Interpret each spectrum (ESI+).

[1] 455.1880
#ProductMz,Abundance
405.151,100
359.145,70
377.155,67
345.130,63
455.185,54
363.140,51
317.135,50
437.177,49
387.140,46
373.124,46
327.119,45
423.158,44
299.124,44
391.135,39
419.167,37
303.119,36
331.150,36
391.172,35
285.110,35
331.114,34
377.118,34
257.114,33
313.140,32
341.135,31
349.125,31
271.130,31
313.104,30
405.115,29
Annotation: C22H31O10+; most likely C22H30O10 as [M+H]+. No structure assigned. Estimated probability 0.86. RT 352 s.
Assigned peaks: 257.114 C16H17O3+; 271.130 C17H19O3+; 303.119 C17H19O5+; 313.140 C19H21O4+; 317.135 C18H21O5+; 327.119 C19H19O5+; 331.150 C19H23O5+; 341.135 C20H21O5+; 345.130 C19H21O6+; 349.125 C18H21O7+; 359.145 C20H23O6+; 363.140 C19H23O7+; 373.124 C20H21O7+; 377.155 C20H25O7+; 387.140 C21H23O7+; 391.135 C20H23O8+; 391.172 C21H27O7+; 405.151 C21H25O8+; 419.167 C22H27O8+; 437.177 C22H29O9+; 455.185 C22H31O10+ precursor

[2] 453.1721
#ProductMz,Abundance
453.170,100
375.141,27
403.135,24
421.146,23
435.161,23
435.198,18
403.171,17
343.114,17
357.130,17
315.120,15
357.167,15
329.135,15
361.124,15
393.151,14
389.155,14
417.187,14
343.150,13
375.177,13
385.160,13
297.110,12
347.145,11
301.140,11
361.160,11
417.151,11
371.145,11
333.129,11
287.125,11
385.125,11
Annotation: C22H29O10+; most likely C22H28O10 as [M+H]+. No structure assigned. Estimated probability 0.71. RT 353 s.
Ranked candidates for C22H28O10 [M+H]+: COC(=O)C12OCC34C(CC5C(C)=C(OC)C(=O)CC5(C)C3C(O)C1O)OC(=O)C(O)C24 (in silico) 0.08; CCOC(=O)C12OCC34C(CC5C(C)=C(O)C(=O)CC5(C)C3C(O)C1O)OC(=O)CC24O 0.03; not listed 0.89
Assigned peaks: 287.125 C17H19O4+; 301.140 C18H21O4+; 315.120 C18H19O5+; 329.135 C19H21O5+; 333.129 C18H21O6+; 343.114 C19H19O6+; 343.150 C20H23O5+; 347.145 C19H23O6+; 357.130 C20H21O6+; 357.167 C21H25O5+; 361.124 C19H21O7+; 361.160 C20H25O6+; 371.145 C21H23O6+; 375.141 C20H23O7+; 375.177 C21H27O6+; 385.125 C21H21O7+; 389.155 C21H25O7+; 393.151 C20H25O8+; 403.135 C21H23O8+; 417.151 C22H25O8+; 421.146 C21H25O9+; 435.161 C22H27O9+; 453.170 C22H29O10+ precursor

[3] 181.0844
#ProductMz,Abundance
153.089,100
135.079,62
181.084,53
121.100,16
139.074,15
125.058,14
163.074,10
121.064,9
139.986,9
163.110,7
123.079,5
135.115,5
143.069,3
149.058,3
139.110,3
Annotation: Composition C10H13O3+; not identified further. Estimated probability 1.00. RT 360 s.
Assigned peaks: 121.064 C8H9O+; 123.079 C8H11O+; 125.058 C7H9O2+; 135.079 C9H11O+; 139.074 C8H11O2+; 153.089 C9H13O2+; 163.074 C10H11O2+; 181.084 C10H13O3+ precursor

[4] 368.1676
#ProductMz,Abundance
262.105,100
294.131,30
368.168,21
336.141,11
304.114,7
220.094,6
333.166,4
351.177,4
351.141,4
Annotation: Composition C18H26NO7+; not identified further. Estimated probability 1.00. RT 362 s.
Assigned peaks: 220.094 C12H14NO3+; 262.105 C14H16NO4+; 294.131 C15H20NO5+; 304.114 C16H18NO5+; 336.141 C17H22NO6+; 368.168 C18H26NO7+ precursor

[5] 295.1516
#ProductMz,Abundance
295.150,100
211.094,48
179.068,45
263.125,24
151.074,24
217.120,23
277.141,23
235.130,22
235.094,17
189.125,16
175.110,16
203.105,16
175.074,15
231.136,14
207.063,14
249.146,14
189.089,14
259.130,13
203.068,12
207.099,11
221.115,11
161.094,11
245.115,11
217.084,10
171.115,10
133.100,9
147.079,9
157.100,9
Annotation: C16H23O5+; most likely C16H22O5 as [M+H]+. No structure assigned. Estimated probability 0.77. RT 363 s.
Assigned peaks: 133.100 C10H13+; 147.079 C10H11O+; 151.074 C9H11O2+; 157.100 C12H13+; 161.094 C11H13O+; 171.115 C13H15+; 175.074 C11H11O2+; 175.110 C12H15O+; 179.068 C10H11O3+; 189.089 C12H13O2+; 189.125 C13H17O+; 203.105 C13H15O2+; 207.063 C11H11O4+; 207.099 C12H15O3+; 211.094 C11H15O4+; 217.084 C13H13O3+; 217.120 C14H17O2+; 221.115 C13H17O3+; 231.136 C15H19O2+; 235.094 C13H15O4+; 235.130 C14H19O3+; 245.115 C15H17O3+; 249.146 C15H21O3+; 259.130 C16H19O3+; 263.125 C15H19O4+; 277.141 C16H21O4+; 295.150 C16H23O5+ precursor

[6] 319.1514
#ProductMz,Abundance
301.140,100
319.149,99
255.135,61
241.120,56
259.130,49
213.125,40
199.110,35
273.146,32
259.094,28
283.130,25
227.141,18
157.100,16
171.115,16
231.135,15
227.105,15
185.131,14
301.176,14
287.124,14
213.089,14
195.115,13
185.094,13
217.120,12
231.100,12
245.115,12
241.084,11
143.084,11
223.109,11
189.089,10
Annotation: Composition C18H23O5+; not identified further. Estimated probability 1.00. RT 364 s.
Assigned peaks: 143.084 C11H11+; 157.100 C12H13+; 171.115 C13H15+; 185.094 C13H13O+; 185.131 C14H17+; 189.089 C12H13O2+; 195.115 C15H15+; 199.110 C14H15O+; 213.089 C14H13O2+; 213.125 C15H17O+; 217.120 C14H17O2+; 223.109 C16H15O+; 227.105 C15H15O2+; 227.141 C16H19O+; 231.100 C14H15O3+; 231.135 C15H19O2+; 241.084 C15H13O3+; 241.120 C16H17O2+; 245.115 C15H17O3+; 255.135 C17H19O2+; 259.094 C15H15O4+; 259.130 C16H19O3+; 273.146 C17H21O3+; 283.130 C18H19O3+; 287.124 C17H19O4+; 301.140 C18H21O4+; 319.149 C18H23O5+ precursor

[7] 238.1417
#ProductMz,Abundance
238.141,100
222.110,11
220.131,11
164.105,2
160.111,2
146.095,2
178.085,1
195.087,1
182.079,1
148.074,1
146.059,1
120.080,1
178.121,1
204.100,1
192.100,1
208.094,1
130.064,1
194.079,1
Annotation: C13H20NO3+; most likely C13H19NO3 as [M+H]+. No structure assigned. Estimated probability 0.88. RT 366 s.
Assigned peaks: 120.080 C8H10N+; 130.064 C9H8N+; 146.095 C10H12N+; 148.074 C9H10NO+; 160.111 C11H14N+; 164.105 C10H14NO+; 178.085 C10H12NO2+; 178.121 C11H16NO+; 182.079 C9H12NO3+; 192.100 C11H14NO2+; 194.079 C10H12NO3+; 195.087 C10H13NO3+•; 204.100 C12H14NO2+; 208.094 C11H14NO3+; 220.131 C13H18NO2+; 222.110 C12H16NO3+; 238.141 C13H20NO3+ precursor

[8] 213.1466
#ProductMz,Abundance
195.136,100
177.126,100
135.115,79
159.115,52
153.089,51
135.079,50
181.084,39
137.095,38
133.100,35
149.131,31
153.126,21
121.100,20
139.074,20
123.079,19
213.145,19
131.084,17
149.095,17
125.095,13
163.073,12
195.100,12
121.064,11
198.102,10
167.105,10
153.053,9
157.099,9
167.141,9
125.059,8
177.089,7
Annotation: Composition C12H21O3+; not identified further. Estimated probability 1.00. RT 369 s.
Assigned peaks: 121.100 C9H13+; 123.079 C8H11O+; 125.059 C7H9O2+; 125.095 C8H13O+; 131.084 C10H11+; 133.100 C10H13+; 135.079 C9H11O+; 135.115 C10H15+; 137.095 C9H13O+; 139.074 C8H11O2+; 149.095 C10H13O+; 149.131 C11H17+; 153.089 C9H13O2+; 153.126 C10H17O+; 159.115 C12H15+; 167.105 C10H15O2+; 167.141 C11H19O+; 177.126 C12H17O+; 195.136 C12H19O2+; 213.145 C12H21O3+ precursor

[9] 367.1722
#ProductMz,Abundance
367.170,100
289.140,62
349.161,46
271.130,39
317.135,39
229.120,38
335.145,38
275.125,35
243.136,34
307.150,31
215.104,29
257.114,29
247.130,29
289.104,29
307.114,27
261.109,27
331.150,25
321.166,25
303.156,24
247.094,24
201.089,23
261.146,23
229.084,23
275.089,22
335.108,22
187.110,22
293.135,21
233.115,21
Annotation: C19H27O7+; most likely C19H26O7 as [M+H]+. No structure assigned. Estimated probability 0.96. RT 370 s.
Assigned peaks: 187.110 C13H15O+; 201.089 C13H13O2+; 215.104 C14H15O2+; 229.120 C15H17O2+; 233.115 C14H17O3+; 243.136 C16H19O2+; 247.094 C14H15O4+; 247.130 C15H19O3+; 257.114 C16H17O3+; 261.109 C15H17O4+; 261.146 C16H21O3+; 271.130 C17H19O3+; 275.125 C16H19O4+; 289.104 C16H17O5+; 289.140 C17H21O4+; 293.135 C16H21O5+; 303.156 C18H23O4+; 307.114 C16H19O6+; 307.150 C17H23O5+; 317.135 C18H21O5+; 321.166 C18H25O5+; 331.150 C19H23O5+; 335.145 C18H23O6+; 349.161 C19H25O6+; 367.170 C19H27O7+ precursor

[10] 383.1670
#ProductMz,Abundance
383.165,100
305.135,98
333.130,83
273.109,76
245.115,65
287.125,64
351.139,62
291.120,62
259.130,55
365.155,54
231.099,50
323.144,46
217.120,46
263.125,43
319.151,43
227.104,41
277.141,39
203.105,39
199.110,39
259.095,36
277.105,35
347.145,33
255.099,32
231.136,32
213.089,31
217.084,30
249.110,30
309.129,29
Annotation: C19H27O8+; most likely C19H26O8 as [M+H]+. No structure assigned. Estimated probability 0.96. RT 371 s.
Assigned peaks: 199.110 C14H15O+; 203.105 C13H15O2+; 217.084 C13H13O3+; 217.120 C14H17O2+; 231.099 C14H15O3+; 231.136 C15H19O2+; 245.115 C15H17O3+; 249.110 C14H17O4+; 255.099 C16H15O3+; 259.130 C16H19O3+; 263.125 C15H19O4+; 273.109 C16H17O4+; 277.105 C15H17O5+; 277.141 C16H21O4+; 287.125 C17H19O4+; 291.120 C16H19O5+; 305.135 C17H21O5+; 309.129 C16H21O6+; 319.151 C18H23O5+; 333.130 C18H21O6+; 347.145 C19H23O6+; 351.139 C18H23O7+; 365.155 C19H25O7+; 383.165 C19H27O8+ precursor

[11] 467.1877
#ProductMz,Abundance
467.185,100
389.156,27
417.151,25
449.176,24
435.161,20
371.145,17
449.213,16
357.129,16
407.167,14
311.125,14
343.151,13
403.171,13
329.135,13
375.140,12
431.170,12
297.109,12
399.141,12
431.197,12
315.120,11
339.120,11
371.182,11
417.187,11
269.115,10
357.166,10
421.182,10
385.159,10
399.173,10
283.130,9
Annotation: C23H31O10+; most likely C23H30O10 as [M+H]+. No structure assigned. Estimated probability 0.84. RT 373 s.
Assigned peaks: 269.115 C17H17O3+; 283.130 C18H19O3+; 315.120 C18H19O5+; 329.135 C19H21O5+; 339.120 C20H19O5+; 343.151 C20H23O5+; 357.129 C20H21O6+; 357.166 C21H25O5+; 371.145 C21H23O6+; 371.182 C22H27O5+; 375.140 C20H23O7+; 389.156 C21H25O7+; 399.141 C22H23O7+; 403.171 C22H27O7+; 407.167 C21H27O8+; 417.151 C22H25O8+; 421.182 C22H29O8+; 435.161 C22H27O9+; 449.176 C23H29O9+; 467.185 C23H31O10+ precursor

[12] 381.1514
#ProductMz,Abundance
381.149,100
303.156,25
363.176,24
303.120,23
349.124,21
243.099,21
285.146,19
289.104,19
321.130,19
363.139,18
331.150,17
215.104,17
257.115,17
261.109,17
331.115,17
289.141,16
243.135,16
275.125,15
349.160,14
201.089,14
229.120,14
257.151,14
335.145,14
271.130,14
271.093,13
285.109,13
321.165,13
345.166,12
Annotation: C19H25O8+; most likely C19H24O8 as [M+H]+. No structure assigned. Estimated probability 0.92. RT 373 s.
Assigned peaks: 201.089 C13H13O2+; 215.104 C14H15O2+; 229.120 C15H17O2+; 243.099 C15H15O3+; 243.135 C16H19O2+; 257.115 C16H17O3+; 257.151 C17H21O2+; 261.109 C15H17O4+; 271.093 C16H15O4+; 271.130 C17H19O3+; 275.125 C16H19O4+; 285.109 C17H17O4+; 285.146 C18H21O3+; 289.104 C16H17O5+; 289.141 C17H21O4+; 303.120 C17H19O5+; 303.156 C18H23O4+; 321.130 C17H21O6+; 331.115 C18H19O6+; 335.145 C18H23O6+; 349.124 C18H21O7+; 363.139 C19H23O7+; 381.149 C19H25O8+ precursor

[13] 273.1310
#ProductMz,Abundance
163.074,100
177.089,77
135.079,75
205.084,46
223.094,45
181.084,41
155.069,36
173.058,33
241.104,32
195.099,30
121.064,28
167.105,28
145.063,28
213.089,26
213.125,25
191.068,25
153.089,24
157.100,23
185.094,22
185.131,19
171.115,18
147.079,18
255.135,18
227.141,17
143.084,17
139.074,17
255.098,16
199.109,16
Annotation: C13H21O6+; most likely C13H20O6 as [M+H]+. No structure assigned. Estimated probability 0.95. RT 373 s.
Assigned peaks: 121.064 C8H9O+; 135.079 C9H11O+; 139.074 C8H11O2+; 143.084 C11H11+; 145.063 C10H9O+; 147.079 C10H11O+; 153.089 C9H13O2+; 155.069 C8H11O3+; 157.100 C12H13+; 163.074 C10H11O2+; 167.105 C10H15O2+; 173.058 C11H9O2+; 177.089 C11H13O2+; 181.084 C10H13O3+; 191.068 C11H11O3+; 195.099 C11H15O3+; 205.084 C12H13O3+; 223.094 C12H15O4+; 241.104 C12H17O5+

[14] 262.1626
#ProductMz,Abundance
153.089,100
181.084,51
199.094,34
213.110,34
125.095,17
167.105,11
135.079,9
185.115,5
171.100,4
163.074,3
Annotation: Composition C12H24NO5+; not identified further. Estimated probability 1.00. RT 374 s.
Assigned peaks: 125.095 C8H13O+; 135.079 C9H11O+; 153.089 C9H13O2+; 167.105 C10H15O2+; 181.084 C10H13O3+; 185.115 C10H17O3+; 199.094 C10H15O4+; 213.110 C11H17O4+

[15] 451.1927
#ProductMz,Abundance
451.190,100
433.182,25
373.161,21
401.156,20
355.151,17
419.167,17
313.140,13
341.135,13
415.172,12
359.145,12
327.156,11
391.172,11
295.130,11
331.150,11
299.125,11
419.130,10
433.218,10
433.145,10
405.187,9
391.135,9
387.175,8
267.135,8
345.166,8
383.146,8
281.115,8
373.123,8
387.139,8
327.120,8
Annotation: C23H31O9+; most likely C23H30O9 as [M+H]+. No structure assigned. Estimated probability 0.88. RT 375 s.
Assigned peaks: 267.135 C18H19O2+; 299.125 C18H19O4+; 313.140 C19H21O4+; 327.156 C20H23O4+; 331.150 C19H23O5+; 341.135 C20H21O5+; 345.166 C20H25O5+; 355.151 C21H23O5+; 359.145 C20H23O6+; 373.161 C21H25O6+; 383.146 C22H23O6+; 387.139 C21H23O7+; 391.135 C20H23O8+; 391.172 C21H27O7+; 401.156 C22H25O7+; 405.187 C22H29O7+; 415.172 C23H27O7+; 419.167 C22H27O8+; 433.182 C23H29O8+; 451.190 C23H31O9+ precursor

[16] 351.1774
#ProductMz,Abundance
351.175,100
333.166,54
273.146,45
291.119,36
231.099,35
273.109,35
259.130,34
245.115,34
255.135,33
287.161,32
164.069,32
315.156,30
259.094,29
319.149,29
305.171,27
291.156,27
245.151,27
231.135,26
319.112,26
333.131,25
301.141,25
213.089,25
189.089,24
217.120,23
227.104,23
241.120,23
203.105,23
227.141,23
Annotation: C19H27O6+; most likely C19H26O6 as [M+H]+. No structure assigned. Estimated probability 0.88. RT 377 s.
Assigned peaks: 189.089 C12H13O2+; 203.105 C13H15O2+; 217.120 C14H17O2+; 227.141 C16H19O+; 231.099 C14H15O3+; 231.135 C15H19O2+; 241.120 C16H17O2+; 245.115 C15H17O3+; 245.151 C16H21O2+; 255.135 C17H19O2+; 259.130 C16H19O3+; 273.109 C16H17O4+; 273.146 C17H21O3+; 287.161 C18H23O3+; 291.119 C16H19O5+; 291.156 C17H23O4+; 301.141 C18H21O4+; 305.171 C18H25O4+; 315.156 C19H23O4+; 333.166 C19H25O5+; 351.175 C19H27O6+ precursor

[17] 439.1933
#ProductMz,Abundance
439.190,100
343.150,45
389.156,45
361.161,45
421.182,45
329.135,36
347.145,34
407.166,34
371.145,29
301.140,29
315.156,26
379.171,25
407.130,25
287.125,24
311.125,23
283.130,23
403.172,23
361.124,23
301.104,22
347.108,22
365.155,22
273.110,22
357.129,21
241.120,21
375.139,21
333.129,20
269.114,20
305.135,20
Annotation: C22H31O9+; most likely C22H30O9 as [M+H]+. No structure assigned. Estimated probability 0.84. RT 380 s.
Assigned peaks: 241.120 C16H17O2+; 273.110 C16H17O4+; 287.125 C17H19O4+; 301.140 C18H21O4+; 305.135 C17H21O5+; 311.125 C19H19O4+; 315.156 C19H23O4+; 329.135 C19H21O5+; 333.129 C18H21O6+; 343.150 C20H23O5+; 347.145 C19H23O6+; 357.129 C20H21O6+; 361.124 C19H21O7+; 361.161 C20H25O6+; 365.155 C19H25O7+; 371.145 C21H23O6+; 379.171 C20H27O7+; 389.156 C21H25O7+; 403.172 C22H27O7+; 407.166 C21H27O8+; 421.182 C22H29O8+; 439.190 C22H31O9+ precursor

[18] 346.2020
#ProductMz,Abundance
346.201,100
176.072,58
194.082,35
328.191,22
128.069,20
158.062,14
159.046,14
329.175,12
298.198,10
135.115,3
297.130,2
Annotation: Tentative composition C17H32NO4S+. Estimated probability 0.87. RT 382 s.
Assigned peaks: 128.069 C6H10NO2+; 135.115 C10H15+; 158.062 C7H12NOS+; 159.046 C7H11O2S+; 176.072 C7H14NO2S+; 194.082 C7H16NO3S+; 298.198 C16H28NO4+; 328.191 C17H30NO3S+; 329.175 C17H29O4S+; 346.201 C17H32NO4S+ precursor

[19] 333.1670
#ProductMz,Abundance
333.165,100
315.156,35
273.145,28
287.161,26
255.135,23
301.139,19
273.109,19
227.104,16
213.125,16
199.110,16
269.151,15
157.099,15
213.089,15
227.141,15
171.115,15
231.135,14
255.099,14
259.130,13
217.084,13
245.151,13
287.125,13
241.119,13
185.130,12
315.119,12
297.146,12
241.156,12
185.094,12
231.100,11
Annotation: Composition C19H25O5+; not identified further. Estimated probability 1.00. RT 384 s.
Assigned peaks: 157.099 C12H13+; 171.115 C13H15+; 185.094 C13H13O+; 185.130 C14H17+; 199.110 C14H15O+; 213.089 C14H13O2+; 213.125 C15H17O+; 217.084 C13H13O3+; 227.104 C15H15O2+; 227.141 C16H19O+; 231.100 C14H15O3+; 231.135 C15H19O2+; 241.119 C16H17O2+; 241.156 C17H21O+; 245.151 C16H21O2+; 255.099 C16H15O3+; 255.135 C17H19O2+; 259.130 C16H19O3+; 269.151 C18H21O2+; 273.109 C16H17O4+; 273.145 C17H21O3+; 287.125 C17H19O4+; 287.161 C18H23O3+; 297.146 C19H21O3+; 315.156 C19H23O4+; 333.165 C19H25O5+ precursor

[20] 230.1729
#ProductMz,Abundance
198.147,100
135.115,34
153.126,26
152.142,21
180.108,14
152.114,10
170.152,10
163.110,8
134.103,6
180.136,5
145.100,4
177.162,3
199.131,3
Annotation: C12H24NO3+; most likely C12H23NO3 as [M+H]+. No structure assigned. Class: Fatty Acyls. Estimated probability 0.96. RT 386 s.
Assigned peaks: 135.115 C10H15+; 152.142 C10H18N+; 153.126 C10H17O+; 163.110 C11H15O+; 170.152 C10H20NO+; 180.136 C11H18NO+; 198.147 C11H20NO2+

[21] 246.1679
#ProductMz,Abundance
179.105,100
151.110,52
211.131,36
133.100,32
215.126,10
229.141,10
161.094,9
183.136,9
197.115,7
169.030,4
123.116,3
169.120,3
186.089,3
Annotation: Composition C12H24NO4+; not identified further. Estimated probability 1.00. RT 389 s.
Assigned peaks: 133.100 C10H13+; 151.110 C10H15O+; 161.094 C11H13O+; 179.105 C11H15O2+; 183.136 C11H19O2+; 197.115 C11H17O3+; 211.131 C12H19O3+; 215.126 C11H19O4+; 229.141 C12H21O4+

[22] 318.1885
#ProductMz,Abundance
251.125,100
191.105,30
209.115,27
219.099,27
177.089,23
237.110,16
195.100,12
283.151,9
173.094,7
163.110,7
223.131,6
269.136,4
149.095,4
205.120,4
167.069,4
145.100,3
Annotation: C15H28NO6+; most likely C15H24O6 as [M+NH4]+. No structure assigned. Estimated probability 0.99. RT 389 s.
Assigned peaks: 163.110 C11H15O+; 173.094 C12H13O+; 191.105 C12H15O2+; 209.115 C12H17O3+; 219.099 C13H15O3+; 223.131 C13H19O3+; 237.110 C13H17O4+; 251.125 C14H19O4+; 269.136 C14H21O5+; 283.151 C15H23O5+

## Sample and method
Listed for the study as a whole: Synechococcus, environmental samples
Acquired on: Orbitrap Fusion
Preparation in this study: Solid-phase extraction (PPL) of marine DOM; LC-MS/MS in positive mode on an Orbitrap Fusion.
Sample: material: algal extract diluted in marine DOM; method: positive mode MS2, Orbitrap Fusion
Project: DOM Interlab-LCMS 2021 - lab20
